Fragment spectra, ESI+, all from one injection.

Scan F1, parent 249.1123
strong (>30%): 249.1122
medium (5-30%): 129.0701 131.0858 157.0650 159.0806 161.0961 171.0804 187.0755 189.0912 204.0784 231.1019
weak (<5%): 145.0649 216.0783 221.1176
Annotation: Ion formula C14H17O4+; adduct and structure open. (p = 1.00). Eluted at 3.1 min.
Assigned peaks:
m/z 129.0701 C10H9+
m/z 131.0858 C10H11+
m/z 145.0649 C10H9O+
m/z 157.0650 C11H9O+
m/z 159.0806 C11H11O+
m/z 161.0961 C11H13O+
m/z 171.0804 C12H11O+
m/z 187.0755 C12H11O2+
m/z 189.0912 C12H13O2+
m/z 204.0784 C12H12O3+•
m/z 216.0783 C13H12O3+•
m/z 221.1176 C13H17O3+
m/z 231.1019 C14H15O3+
m/z 249.1122 C14H17O4+ (precursor)

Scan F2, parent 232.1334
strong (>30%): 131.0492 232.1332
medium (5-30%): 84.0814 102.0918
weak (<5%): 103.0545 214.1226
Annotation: Ion C14H18NO2+, likely [M+H]+ of C14H17NO2; structure open. Likely class: Cinnamic acids and derivatives. (p = 0.90). Eluted at 3.1 min.
Candidates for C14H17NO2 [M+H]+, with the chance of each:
35% O=C(C=Cc1ccccc1)N1CCCC1CO
11% 1-(3-ethyl-3-hydroxyazetidin-1-yl)-3-phenylprop-2-en-1-one, CCC1(O)CN(C(=O)C=Cc2ccccc2)C1
6% 1-(2-methylmorpholin-4-yl)-3-phenylprop-2-en-1-one, CC1CN(C(=O)C=Cc2ccccc2)CCO1
4% 1-(2-methoxypyrrolidin-1-yl)-3-phenylprop-2-en-1-one, COC1CCCN1C(=O)C=Cc1ccccc1
4% O=C(C=Cc1ccccc1)N1CCC(CO)C1
40% none of these
Assigned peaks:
m/z 84.0814 C5H10N+
m/z 102.0918 C5H12NO+
m/z 103.0545 C8H7+
m/z 131.0492 C9H7O+
m/z 232.1332 C14H18NO2+ (precursor)

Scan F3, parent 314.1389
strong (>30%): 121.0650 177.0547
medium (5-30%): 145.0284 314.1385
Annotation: Neutral formula C18H19NO4 ([M+H]+); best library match feruloyltyramine, SMILES COc1cc(C=CC(=O)NCCc2ccc(O)cc2)ccc1O. Compound class: Phenols. Eluted at 3.1 min.
Assigned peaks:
m/z 121.0650 C8H9O+ (piece *CCc1ccc(O)cc1)
m/z 145.0284 C9H5O2+
m/z 177.0547 C10H9O3+ feruloyl acylium
m/z 314.1385 C18H20NO4+ (precursor)

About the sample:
Organism listed for the study: Homo sapiens
Mass spectrometer: Q Exactive
Method: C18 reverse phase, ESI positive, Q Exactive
Extract: methanol-water (1:1)
Title: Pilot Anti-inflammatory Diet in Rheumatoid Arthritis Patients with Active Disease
Keywords: rheumatoid arthritis, diet
Repository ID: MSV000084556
